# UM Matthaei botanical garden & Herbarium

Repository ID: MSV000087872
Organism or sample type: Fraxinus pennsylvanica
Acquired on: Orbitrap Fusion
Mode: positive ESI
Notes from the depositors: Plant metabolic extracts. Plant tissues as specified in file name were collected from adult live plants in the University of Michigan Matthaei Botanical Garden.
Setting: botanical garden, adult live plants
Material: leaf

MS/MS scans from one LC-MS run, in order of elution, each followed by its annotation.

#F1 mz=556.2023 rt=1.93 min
strong (>30%): 151.0389 [C8H7O3+] 152.0706 [C8H10NO2+] 165.0546 [C9H9O3+] 225.0755 [C11H13O5+]
medium (5-30%): 123.0441 [C7H7O2+] 137.0597 [C8H9O2+] 153.0545 [C8H9O3+] 183.0650 [C9H11O4+] 193.0494 [C10H9O4+] 207.0658 [C11H11O4+] 209.1536 [C13H21O2+] 211.0604 [C10H11O5+] 243.0859 [C11H15O6+] 285.0763 [C16H13O5+] 317.1023 [C17H17O6+] 359.1120 [C19H19O7+]
weak (<5%): 85.0288 [C4H5O2+] 135.0441 [C8H7O2+] 197.0809 [C10H13O4+]
Annotation: Composition C25H34NO13+; not identified further.

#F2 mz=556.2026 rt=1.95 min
strong (>30%): 151.0388 [C8H7O3+] 152.0705 [C8H10NO2+] 165.0545 [C9H9O3+] 209.1535 [C13H21O2+] 225.0754 [C11H13O5+]
medium (5-30%): 123.0444 [C7H7O2+] 137.0596 [C8H9O2+] 153.0544 [C8H9O3+] 183.0654 [C9H11O4+] 187.0741 189.0908 [C12H13O2+] 193.0496 [C10H9O4+] 207.0652 [C11H11O4+] 211.0596 [C10H11O5+] 243.0869 [C11H15O6+] 285.0741 311.1266 [C19H19O4+] 317.1012 [C17H17O6+] 341.1376 [C20H21O5+] 359.1125 [C19H19O7+]
weak (<5%): 115.0395 [C5H7O3+]
Annotation: Composition C25H34NO13+; not identified further.

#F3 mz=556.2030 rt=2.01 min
strong (>30%): 151.0388 [C8H7O3+] 165.0545 [C9H9O3+] 209.1532 [C13H21O2+] 225.0755 [C11H13O5+]
medium (5-30%): 123.0442 [C7H7O2+] 133.0501 [C5H9O4+] 135.0441 [C8H7O2+] 137.0594 [C8H9O2+] 152.0707 [C8H10NO2+] 153.0547 [C8H9O3+] 175.0755 [C11H11O2+] 183.0646 [C9H11O4+] 187.0753 [C12H11O2+] 189.0908 [C12H13O2+] 193.0495 [C10H9O4+] 207.0651 [C11H11O4+] 211.0592 [C10H11O5+] 227.1637 [C13H23O3+] 243.0864 [C11H15O6+] 311.1271 [C19H19O4+] 323.1276 341.1375 [C20H21O5+]
Annotation: Ion C25H34NO13+, likely [M+NH4]+ of C25H30O13; structure open.
Chance of each structure for C25H30O13 [M+NH4]+: CC=C1C2OC=C(C(=O)OC)C1CC(=O)OCC(c1ccc(O)c(O)c1)OCC1OC(O2)C(O)C(O)C1O, p=13%; something else, p=87%

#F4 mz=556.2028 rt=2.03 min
strong (>30%): 137.0595 [C8H9O2+] 151.0391 [C8H7O3+] 165.0545 [C9H9O3+] 209.1532 [C13H21O2+] 225.0753 [C11H13O5+]
medium (5-30%): 115.0396 [C5H7O3+] 121.1016 [C9H13+] 152.0708 [C8H10NO2+] 153.0549 [C8H9O3+] 163.1483 [C12H19+] 167.1432 [C11H19O+] 175.0756 [C11H11O2+] 187.0752 [C12H11O2+] 189.0911 [C12H13O2+] 193.0492 [C10H9O4+] 207.0640 [C11H11O4+] 211.0608 [C10H11O5+] 217.0856 [C13H13O3+] 227.1649 [C13H23O3+] 311.1269 [C19H19O4+] 323.1276 341.1382 [C20H21O5+]
Annotation: Ion C25H34NO13+, likely [M+NH4]+ of C25H30O13; structure open.
Chance of each structure for C25H30O13 [M+NH4]+: CC=C1C2OC=C(C(=O)OC)C1CC(=O)OCC(c1ccc(O)c(O)c1)OCC1OC(O2)C(O)C(O)C1O, p=13%; something else, p=87%

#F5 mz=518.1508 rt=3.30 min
strong (>30%): 203.0338 [C11H7O4+] 279.0497 [C13H11O7+] 291.0495 [C14H11O7+] 339.0707 [C15H15O9+]
medium (5-30%): 82.9219 85.0290 [C4H5O2+] 97.0287 [C5H5O2+] 127.0389 [C6H7O3+] 145.0497 [C6H9O4+] 163.0391 [C9H7O3+] 231.0286 [C12H7O5+] 261.0385 [C13H9O6+] 321.0609 [C15H13O8+] 334.6872
weak (<5%): 89.0674 101.0656 157.0612 184.0932 187.8948 323.0208
Annotation: Ion C21H28NO14+, likely [M+NH4]+ of C21H24O14; structure open.

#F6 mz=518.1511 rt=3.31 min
strong (>30%): 203.0337 [C11H7O4+] 279.0499 [C13H11O7+] 291.0495 [C14H11O7+] 339.0709 [C15H15O9+]
medium (5-30%): 85.0289 [C4H5O2+] 97.0289 [C5H5O2+] 127.0389 [C6H7O3+] 145.0495 [C6H9O4+] 163.0393 [C9H7O3+] 231.0286 [C12H7O5+] 233.0449 [C12H9O5+] 261.0383 [C13H9O6+] 321.0601 [C15H13O8+] 334.6843 356.0970 [C15H18NO9+] 518.1489 [C21H28NO14+ (precursor)]
weak (<5%): 180.0852
Annotation: Ion C21H28NO14+, likely [M+NH4]+ of C21H24O14; structure open.

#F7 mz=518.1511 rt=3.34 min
strong (>30%): 203.0337 [C11H7O4+] 279.0497 [C13H11O7+] 291.0498 [C14H11O7+] 339.0708 [C15H15O9+]
medium (5-30%): 85.0288 [C4H5O2+] 97.0287 [C5H5O2+] 127.0386 [C6H7O3+] 145.0492 [C6H9O4+] 163.0389 [C9H7O3+] 231.0288 [C12H7O5+] 261.0385 [C13H9O6+] 321.0597 [C15H13O8+]
weak (<5%): 356.0968 [C15H18NO9+] 518.1464 [C21H28NO14+ (precursor)]
Annotation: Ion C21H28NO14+, likely [M+NH4]+ of C21H24O14; structure open.

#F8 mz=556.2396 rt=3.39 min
strong (>30%): 137.0596 [C8H9O2+] 187.0751 [C12H11O2+] 209.1535 217.0857 [C13H13O3+] 311.1269 323.1277 341.1380
medium (5-30%): 115.0394 131.0494 [C9H7O+] 133.0494 151.1119 153.0544 163.0751 167.1431 175.0753 [C11H11O2+] 189.0910 [C12H13O2+] 191.1430 205.0856 227.1640 279.1020 291.1012 [C19H15O3+]
weak (<5%): 97.0289
Annotation: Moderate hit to olivil 4-O-glucopyranoside, c1cc(OC2OC(CO)C(O)C(O)C2O)c(OC)cc1C1OCC(O)(Cc2ccc(O)c(OC)c2)C1CO; C26H34O12 as [M+NH4]+. The formula is firmer than the structure. The isomer COc1cc(C(O)C2COC(c3ccc(OC4OC(CO)C(O)C(O)C4O)c(OC)c3)C2CO)ccc1O fits about as well. Class: Lignans, neolignans and related compounds > Lignan glycosides.

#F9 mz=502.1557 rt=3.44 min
strong (>30%): 263.0545 [C13H11O6+] 323.0755 [C15H15O8+]
medium (5-30%): 85.0288 [C4H5O2+] 127.0390 [C6H7O3+] 145.0495 [C6H9O4+] 147.0441 [C9H7O2+] 153.1271 [C10H17O+] 187.0385 [C11H7O3+] 217.0496 [C12H9O4+] 502.1560 [C21H28NO13+ (precursor)]
weak (<5%): 97.0287 [C5H5O2+]
Annotation: Ion C21H28NO13+, likely [M+NH4]+ of C21H24O13; structure open. Class: Organooxygen compounds.
Chance of each structure for C21H24O13 [M+NH4]+: O=C1CC(c2ccc(O)cc2)C2(O1)C(=O)OC1C(OC3OC(CO)C(O)C(O)C3O)COC12O, p=7%; O=C1CC(c2ccc(O)cc2)C2(O1)C(=O)OC1C(O)COC12OC1OC(CO)C(O)C(O)C1O, p=4%; something else, p=89%

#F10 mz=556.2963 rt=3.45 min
strong (>30%): 137.0596 [C8H9O2+] 187.0752 [C12H11O2+] 209.1533 [C13H21O2+] 311.1275 323.1271 341.1380
medium (5-30%): 115.0390 [C5H7O3+] 121.1012 [C9H13+] 131.0489 [C9H7O+] 133.0493 [C5H9O4+] 151.1115 [C10H15O+] 163.0756 [C10H11O2+] 165.0543 [C9H9O3+] 167.1431 [C11H19O+] 175.0750 [C11H11O2+] 189.0910 [C12H13O2+] 191.1429 [C13H19O+] 205.0856 [C12H13O3+] 217.0860 [C13H13O3+] 227.1635 [C13H23O3+] 271.0964 [C16H15O4+] 291.1013 [C19H15O3+]
Annotation: Ion C24H46NO13+, likely [M+NH4]+ of C24H42O13; structure open.

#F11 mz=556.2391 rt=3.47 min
strong (>30%): 137.0596 [C8H9O2+] 175.0751 [C11H11O2+] 187.0751 [C12H11O2+] 189.0908 [C12H13O2+] 311.1271 323.1273 341.1378
medium (5-30%): 131.0489 153.0550 [C8H9O3+] 157.0641 [C11H9O+] 163.0749 [C10H11O2+] 165.0543 205.0854 [C12H13O3+] 209.1540 217.0859 [C13H13O3+] 235.0967 271.0960 [C16H15O4+] 279.1016 [C18H15O3+] 291.1006 [C19H15O3+] 329.1379
weak (<5%): 85.0289 270.0881
Annotation: [M+NH4]+ of C26H34O12; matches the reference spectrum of COc1cc(C(O)C2COC(c3ccc(OC4OC(CO)C(O)C(O)C4O)c(OC)c3)C2CO)ccc1O. The spectrum does not separate it from olivil 4-O-glucopyranoside (COc1cc(CC2(O)COC(c3ccc(OC4OC(CO)C(O)C(O)C4O)c(OC)c3)C2CO)ccc1O). Class: Lignans, neolignans and related compounds > Lignan glycosides.

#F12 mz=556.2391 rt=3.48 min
strong (>30%): 137.0596 [C8H9O2+] 175.0753 [C11H11O2+] 187.0753 [C12H11O2+] 189.0909 [C12H13O2+] 217.0857 [C13H13O3+] 311.1274 323.1277 341.1380
medium (5-30%): 131.0492 153.0544 [C8H9O3+] 157.0646 [C11H9O+] 163.0754 [C10H11O2+] 165.0548 179.0700 205.0852 [C12H13O3+] 209.1530 235.0963 270.0891 271.0967 [C16H15O4+] 279.0999 291.1011 [C19H15O3+] 329.1372
Annotation: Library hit: COc1cc(C(O)C2COC(c3ccc(OC4OC(CO)C(O)C(O)C4O)c(OC)c3)C2CO)ccc1O; C26H34O12; [M+NH4]+. The spectrum does not separate it from olivil 4-O-glucopyranoside (COc1cc(CC2(O)COC(c3ccc(OC4OC(CO)C(O)C(O)C4O)c(OC)c3)C2CO)ccc1O). Class: Lignans, neolignans and related compounds / Lignan glycosides.

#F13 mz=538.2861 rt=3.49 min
strong (>30%): 209.1534 [C13H21O2+]
medium (5-30%): 83.0497 [C5H7O+] 87.0445 [C4H7O2+] 97.0286 [C5H5O2+] 107.0856 [C8H11+] 109.1012 [C8H13+] 115.0393 [C5H7O3+] 133.0492 [C5H9O4+] 133.1012 [C10H13+] 151.1118 [C10H15O+] 153.0907 [C9H13O2+] 163.1481 [C12H19+] 167.1428 [C11H19O+] 173.1327 [C13H17+] 175.1481 [C13H19+] 191.1430 [C13H19O+] 227.1636 [C13H23O3+]
weak (<5%): 95.0493 [C6H7O+] 99.0443 [C5H7O2+] 121.1013 [C9H13+] 145.0497 [C6H9O4+]
Annotation: Ion C24H44NO12+, likely [M+NH4]+ of C24H40O12; structure open.

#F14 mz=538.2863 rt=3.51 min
strong (>30%): 209.1534 [C13H21O2+]
medium (5-30%): 85.0289 [C4H5O2+] 87.0446 [C4H7O2+] 97.0289 [C5H5O2+] 109.1013 [C8H13+] 115.0389 [C5H7O3+] 121.1013 [C9H13+] 133.0495 [C5H9O4+] 133.1013 [C10H13+] 147.1167 [C11H15+] 149.1324 [C11H17+] 151.1119 [C10H15O+] 153.0906 [C9H13O2+] 167.1431 [C11H19O+] 173.1325 [C13H17+] 175.1478 [C13H19+] 191.1426 [C13H19O+] 227.1640 [C13H23O3+]
weak (<5%): 69.0343 [C4H5O+] 83.0496 [C5H7O+] 99.0444 [C5H7O2+] 139.1118 [C9H15O+]
Annotation: Ion C24H44NO12+, likely [M+NH4]+ of C24H40O12; structure open.

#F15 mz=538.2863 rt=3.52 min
strong (>30%): 209.1534 [C13H21O2+]
medium (5-30%): 87.0444 [C4H7O2+] 97.0287 [C5H5O2+] 107.0857 [C8H11+] 109.1012 [C8H13+] 115.0390 [C5H7O3+] 115.0755 [C6H11O2+] 121.1012 [C9H13+] 133.0496 [C5H9O4+] 133.1012 [C10H13+] 147.1167 [C11H15+] 149.1328 [C11H17+] 151.1118 [C10H15O+] 153.0909 [C9H13O2+] 167.1429 [C11H19O+] 173.1322 [C13H17+] 175.1476 [C13H19+] 191.1428 [C13H19O+] 227.1636 [C13H23O3+] 323.1859
weak (<5%): 69.0341 [C4H5O+] 163.1474 [C12H19+]
Annotation: Ion C24H44NO12+, likely [M+NH4]+ of C24H40O12; structure open.

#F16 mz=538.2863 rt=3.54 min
strong (>30%): 209.1532 [C13H21O2+]
medium (5-30%): 69.0341 [C4H5O+] 83.0494 [C5H7O+] 87.0445 [C4H7O2+] 97.0287 [C5H5O2+] 109.0645 [C7H9O+] 109.1013 [C8H13+] 115.0391 [C5H7O3+] 121.1012 [C9H13+] 133.0495 [C5H9O4+] 133.1009 [C10H13+] 147.1167 [C11H15+] 151.1115 [C10H15O+] 153.0909 [C9H13O2+] 167.1425 [C11H19O+] 173.1317 [C13H17+] 175.1475 [C13H19+] 191.1427 [C13H19O+] 227.1638 [C13H23O3+]
weak (<5%): 85.0285 [C4H5O2+] 115.0754 [C6H11O2+] 517.6968
Annotation: Ion C24H44NO12+, likely [M+NH4]+ of C24H40O12; structure open.

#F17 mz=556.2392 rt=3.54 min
strong (>30%): 137.0596 [C8H9O2+] 175.0753 [C11H11O2+] 187.0753 [C12H11O2+] 189.0905 [C12H13O2+] 217.0857 [C13H13O3+] 311.1273 323.1269 341.1377
medium (5-30%): 85.0287 [C4H5O2+] 131.0493 [C9H7O+] 152.0704 [C8H10NO2+] 153.0541 [C8H9O3+] 163.0751 [C10H11O2+] 165.0553 [C9H9O3+] 179.0708 [C10H11O3+] 205.0862 [C12H13O3+] 209.1532 [C13H21O2+] 235.0961 [C13H15O4+] 263.1050 271.0964 [C16H15O4+] 279.1011 [C18H15O3+] 291.1008 [C19H15O3+]
Annotation: Composition C26H38NO12+; not identified further. Class: Lignan glycosides.

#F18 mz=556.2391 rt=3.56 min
strong (>30%): 137.0596 [C8H9O2+] 152.0704 [C8H10NO2+] 175.0752 [C11H11O2+] 187.0753 [C12H11O2+] 189.0909 [C12H13O2+] 311.1273 323.1275 341.1381
medium (5-30%): 85.0288 [C4H5O2+] 131.0491 [C9H7O+] 140.0681 153.0546 [C8H9O3+] 163.0755 [C10H11O2+] 205.0859 [C12H13O3+] 217.0862 [C13H13O3+] 235.0956 [C13H15O4+] 279.1011 [C18H15O3+] 291.1007 [C19H15O3+]
weak (<5%): 151.0750 [C9H11O2+] 161.0601 [C10H9O2+] 165.0540 [C9H9O3+] 271.0966 [C16H15O4+]
Annotation: Composition C26H38NO12+; not identified further. Class: Lignan glycosides.

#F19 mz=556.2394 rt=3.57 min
strong (>30%): 137.0596 [C8H9O2+] 152.0704 [C8H10NO2+] 189.0907 [C12H13O2+] 341.1380
medium (5-30%): 131.0490 [C9H7O+] 140.0681 153.0542 [C8H9O3+] 163.0752 [C10H11O2+] 165.0545 [C9H9O3+] 175.0750 [C11H11O2+] 187.0750 [C12H11O2+] 205.0861 [C12H13O3+] 217.0859 [C13H13O3+] 235.0965 [C13H15O4+] 271.0964 [C16H15O4+] 291.1012 [C19H15O3+] 311.1275 323.1276
weak (<5%): 157.0644 [C11H9O+] 279.1013 [C18H15O3+]
Annotation: Composition C26H38NO12+; not identified further. Class: Lignan glycosides.

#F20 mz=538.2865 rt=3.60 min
strong (>30%): 209.1536 [C13H21O2+]
medium (5-30%): 85.0286 [C4H5O2+] 87.0446 [C4H7O2+] 97.0289 [C5H5O2+] 115.0391 [C5H7O3+] 121.1014 [C9H13+] 133.0497 [C5H9O4+] 133.1014 [C10H13+] 145.0496 [C6H9O4+] 151.1118 [C10H15O+] 153.0910 [C9H13O2+] 167.1427 [C11H19O+] 173.1325 [C13H17+] 175.1482 [C13H19+] 191.1429 [C13H19O+] 227.1633 [C13H23O3+] 255.1024 [C16H15O3+] 334.6675
weak (<5%): 73.9221
Annotation: Ion C24H44NO12+, likely [M+NH4]+ of C24H40O12; structure open.

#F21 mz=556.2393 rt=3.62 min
strong (>30%): 151.0388 [C8H7O3+] 165.0545 [C9H9O3+] 225.0755 [C11H13O5+]
medium (5-30%): 123.0439 [C7H7O2+] 137.0596 [C8H9O2+] 153.0546 [C8H9O3+] 175.0758 [C11H11O2+] 183.0649 [C9H11O4+] 187.0753 [C12H11O2+] 189.0909 [C12H13O2+] 193.0491 [C10H9O4+] 207.0647 [C11H11O4+] 211.0599 [C10H11O5+] 217.0863 [C13H13O3+] 243.0863 [C11H15O6+] 291.0994 311.1262 317.1013 [C17H17O6+] 323.1282 341.1373
weak (<5%): 135.0437 [C8H7O2+] 285.0753 [C16H13O5+]
Annotation: Ion C26H38NO12+, likely [M+NH4]+ of C26H34O12; structure open.

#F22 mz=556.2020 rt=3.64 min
strong (>30%): 137.0594 [C8H9O2+] 151.0387 [C8H7O3+] 165.0545 [C9H9O3+] 225.0755 [C11H13O5+] 341.1379 [C20H21O5+]
medium (5-30%): 85.0288 [C4H5O2+] 131.0495 [C9H7O+] 152.0705 [C8H10NO2+] 153.0541 [C8H9O3+] 161.0598 [C10H9O2+] 163.0751 [C10H11O2+] 175.0751 [C11H11O2+] 183.0650 [C9H11O4+] 187.0755 [C12H11O2+] 189.0911 [C12H13O2+] 193.0491 [C10H9O4+] 211.0600 [C10H11O5+] 217.0857 [C13H13O3+] 243.0862 [C11H15O6+] 291.1012 [C19H15O3+] 311.1284 [C19H19O4+] 323.1272
Annotation: Ion C25H34NO13+, likely [M+NH4]+ of C25H30O13; structure open.
Chance of each structure for C25H30O13 [M+NH4]+: CC=C1C2OC=C(C(=O)OC)C1CC(=O)OCC(c1ccc(O)c(O)c1)OCC1OC(O2)C(O)C(O)C1O, p=12%; something else, p=88%

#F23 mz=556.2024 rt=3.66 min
strong (>30%): 151.0388 [C8H7O3+] 165.0545 [C9H9O3+] 225.0754 [C11H13O5+]
medium (5-30%): 123.0443 [C7H7O2+] 137.0597 [C8H9O2+] 153.0543 [C8H9O3+] 175.0750 [C11H11O2+] 183.0652 [C9H11O4+] 187.0748 [C12H11O2+] 193.0494 [C10H9O4+] 207.0645 [C11H11O4+] 211.0600 [C10H11O5+] 243.0857 [C11H15O6+] 285.0757 [C16H13O5+] 311.1270 [C19H19O4+] 317.1030 [C17H17O6+] 323.1276 341.1385 [C20H21O5+]
weak (<5%): 135.0436 [C8H7O2+] 217.0850 [C13H13O3+]
Annotation: Ion C25H34NO13+, likely [M+NH4]+ of C25H30O13; structure open.
Chance of each structure for C25H30O13 [M+NH4]+: CC=C1C2OC=C(C(=O)OC)C1CC(=O)OCC(c1ccc(O)c(O)c1)OCC1OC(O2)C(O)C(O)C1O, p=12%; something else, p=88%

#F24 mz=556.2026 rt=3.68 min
strong (>30%): 137.0596 [C8H9O2+] 151.0385 [C8H7O3+] 165.0544 [C9H9O3+] 175.0750 [C11H11O2+] 187.0753 [C12H11O2+] 217.0857 [C13H13O3+] 225.0761 [C11H13O5+] 311.1259 323.1275 341.1381 [C20H21O5+]
medium (5-30%): 85.0289 [C4H5O2+] 131.0488 [C9H7O+] 152.0705 [C8H10NO2+] 153.0537 [C8H9O3+] 161.0595 [C10H9O2+] 163.0750 [C10H11O2+] 179.0701 [C10H11O3+] 189.0911 [C12H13O2+] 193.0495 [C10H9O4+] 235.0962 [C13H15O4+] 271.0945 291.1020 [C19H15O3+]
Annotation: Ion C25H34NO13+, likely [M+NH4]+ of C25H30O13; structure open.
Chance of each structure for C25H30O13 [M+NH4]+: CC=C1C2OC=C(C(=O)OC)C1CC(=O)OCC(c1ccc(O)c(O)c1)OCC1OC(O2)C(O)C(O)C1O, p=11%; something else, p=89%

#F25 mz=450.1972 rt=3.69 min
strong (>30%): 211.0598 [C10H11O5+] 225.0750 [C11H13O5+] 229.0700 [C10H13O6+] 243.0863 [C11H15O6+]
medium (5-30%): 65.9034 100.1127 167.0342 [C8H7O4+] 273.9331 409.1823
weak (<5%): 56.0743 74.8759
Annotation: Ion formula probably C19H32NO11+.
